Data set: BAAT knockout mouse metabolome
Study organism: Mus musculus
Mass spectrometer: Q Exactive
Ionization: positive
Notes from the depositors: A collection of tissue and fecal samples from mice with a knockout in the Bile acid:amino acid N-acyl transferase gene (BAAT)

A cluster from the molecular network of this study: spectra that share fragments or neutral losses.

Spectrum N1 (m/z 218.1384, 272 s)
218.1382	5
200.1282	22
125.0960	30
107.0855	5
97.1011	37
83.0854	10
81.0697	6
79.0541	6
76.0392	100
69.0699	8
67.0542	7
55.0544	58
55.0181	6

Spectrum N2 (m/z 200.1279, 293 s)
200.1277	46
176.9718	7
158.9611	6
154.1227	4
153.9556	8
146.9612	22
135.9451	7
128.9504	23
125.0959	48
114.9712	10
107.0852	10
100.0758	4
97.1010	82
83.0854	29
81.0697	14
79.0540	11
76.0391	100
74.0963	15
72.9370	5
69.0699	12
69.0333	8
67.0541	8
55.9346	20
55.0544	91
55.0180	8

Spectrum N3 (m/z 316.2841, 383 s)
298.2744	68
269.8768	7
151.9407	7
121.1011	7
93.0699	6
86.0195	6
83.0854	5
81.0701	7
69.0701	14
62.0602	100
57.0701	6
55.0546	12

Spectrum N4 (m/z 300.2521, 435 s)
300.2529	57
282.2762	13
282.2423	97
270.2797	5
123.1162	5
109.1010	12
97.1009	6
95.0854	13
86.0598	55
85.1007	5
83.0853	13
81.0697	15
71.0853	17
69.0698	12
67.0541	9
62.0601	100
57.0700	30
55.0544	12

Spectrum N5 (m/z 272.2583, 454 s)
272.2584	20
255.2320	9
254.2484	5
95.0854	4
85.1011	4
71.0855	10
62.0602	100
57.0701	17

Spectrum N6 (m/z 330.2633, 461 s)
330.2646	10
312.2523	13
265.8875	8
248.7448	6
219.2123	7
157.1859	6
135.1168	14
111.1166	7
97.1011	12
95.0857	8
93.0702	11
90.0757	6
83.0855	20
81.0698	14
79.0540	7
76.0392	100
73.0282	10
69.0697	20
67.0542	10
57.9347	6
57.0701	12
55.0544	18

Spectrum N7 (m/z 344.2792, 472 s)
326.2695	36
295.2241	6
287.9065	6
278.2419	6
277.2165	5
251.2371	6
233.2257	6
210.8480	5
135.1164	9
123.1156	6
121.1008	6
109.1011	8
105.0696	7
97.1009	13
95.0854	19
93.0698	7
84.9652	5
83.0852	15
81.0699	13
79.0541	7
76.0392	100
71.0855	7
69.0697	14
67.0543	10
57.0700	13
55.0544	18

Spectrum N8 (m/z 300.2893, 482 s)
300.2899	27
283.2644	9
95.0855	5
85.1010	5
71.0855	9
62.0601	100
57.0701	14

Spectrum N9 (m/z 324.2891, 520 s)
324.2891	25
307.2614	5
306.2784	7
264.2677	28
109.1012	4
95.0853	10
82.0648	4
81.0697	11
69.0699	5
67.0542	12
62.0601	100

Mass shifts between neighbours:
N8 - N5: 28.0310 (+C2H4)
N9 - N8: 23.9998 (+C2)
N4 - N5: 27.9938 (+CO)
N3 - N4: 16.0320 (+CH4)
N6 - N3: 13.9792 (+O -H2)
N7 - N6: 14.0159 (+CH2)
N6 - N1: 112.1249 (+C8H16)
N1 - N2: 18.0106 (+H2O)

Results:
N8: Level 2: Palmitoylethanolamide | C18H37NO2 | [M+H]+ | CCCCCCCCCCCCCCCC(=O)NCCO Chain, branch and double-bond positions are not determined. Belongs to Organic acids and derivatives > Carboximidic acids and derivatives.
N5: [M+H]+ of Myristoyl Ethanolamide (C16H33NO2); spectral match. CCCCCCCCCCCCCC(=O)NCCO Chain isomers are possible. Compound class: Organic nitrogen compounds / Organonitrogen compounds.
N9: Lipid NAE 18:2 (C20H37NO2, [M+H]+); chains and positions are not fixed.
N4: Ion C17H34NO3+, likely [M+H]+ of C17H33NO3; structure open.
N3: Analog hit: 3-hydroxyhexadecanoyl glycine | CCCCCCCCCCCCCC(O)CC(=O)NCC(=O)O | [M+H]+ | delta -13.9793 | +H2 -O. Formula C18H37NO3, [M+H]+. The link is tentative.
N6: Ion C18H36NO4+, likely [M+H]+ of C18H35NO4; structure open. Class: Carboxylic acids and derivatives.
N7: Composition C19H38NO4+; not identified further. Class: Carboxylic acids and derivatives.
N1: Composition C10H20NO4+; not identified further.
N2: Composition C10H18NO3+; not identified further. Class: Carboxylic acids and derivatives.
